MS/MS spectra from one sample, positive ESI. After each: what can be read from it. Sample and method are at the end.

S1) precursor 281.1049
> 117.0577: 7
> 143.0733: 7
> 152.0263: 11 "C8H7ClN+"
> 178.0413: 6 "C10H9ClN+"
> 180.0209: 100 "C9H7ClNO+"
> 181.0243: 8
> 182.0180: 27
> 222.0319: 17 "C11H9ClNO2+ loss of C3H9N"
ID: Ion formula C14H18ClN2O2+; adduct and structure open. Likely class: Carboxylic acids and derivatives. Estimated probability 0.94. Observed at 3.5 min.

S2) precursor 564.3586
> 89.0586: 63
> 133.0858: 100 "C6H13O3+"
> 177.1154: 25 "C11H15NO+•"
> 221.1372: 20
ID: Ion formula C24H54NO13+; adduct and structure open. Likely class: Organooxygen compounds. Estimated probability 1.00. Observed at 3.8 min.

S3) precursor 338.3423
> 69.0703: 46 "C5H9+"
> 71.0857: 13 "C5H11+"
> 79.0537: 19 "C6H7+"
> 81.0701: 41 "C6H9+"
> 83.0857: 100 "C6H11+"
> 85.1018: 22 "C6H13+"
> 86.0600: 24 "C4H8NO+"
> 93.0703: 46 "C7H9+"
> 95.0856: 69 "C7H11+"
> 97.0646: 52 "C6H9O+"
> 97.1013: 96 "C7H13+"
> 100.0757: 61 "C5H10NO+"
> 107.0856: 56 "C8H11+"
> 109.1011: 42 "C8H13+"
> 111.0804: 46 "C7H11O+"
> 111.1171: 43 "C8H15+"
> 114.0911: 57 "C6H12NO+"
> 121.1012: 65 "C9H13+"
> 123.1162: 25 "C9H15+"
> 125.0961: 32 "C8H13O+"
> 128.1069: 34 "C7H14NO+"
> 135.1169: 83 "C10H15+"
> 139.1116: 37 "C9H15O+"
> 142.1223: 25 "C8H16NO+"
> 149.1327: 70 "C11H17+"
> 153.1269: 21 "C10H17O+"
> 156.1377: 17 "C9H18NO+"
> 163.1482: 36 "C12H19+"
> 167.1425: 13 "C11H19O+"
> 170.1541: 13 "C10H20NO+"
> 177.1640: 28 "C13H21+"
> 191.1794: 14
> 296.3309: 20 "C20H42N+ loss of C2H2O"
> 303.3052: 44 "C22H39+ loss of H2O + NH3"
> 321.3147: 42 "C22H41O+ loss of NH3"
> 338.3422: 62 "precursor"
ID: Ion formula C22H44NO+; adduct and structure open. Likely class: Fatty Acyls. Estimated probability 1.00. Observed at 9.7 min.

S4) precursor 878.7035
> 184.0731: 100 "C5H15NO4P+"
> 185.0761: 6
> 284.8155: 5
> 878.7065: 18 "precursor"
ID: ether phosphatidylcholine; PC O-44:5; C52H96NO7P; [M+H]+. Observed at 10.4 min.

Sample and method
Species: Homo sapiens
Mass spectrometer: maXis
Preparation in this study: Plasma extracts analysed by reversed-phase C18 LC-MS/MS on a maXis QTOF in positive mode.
Sample metadata: method: C18 reversed phase, positive mode, maXis QTOF; material: blood plasma
Title: ONR - Human-Plasma - QTOF
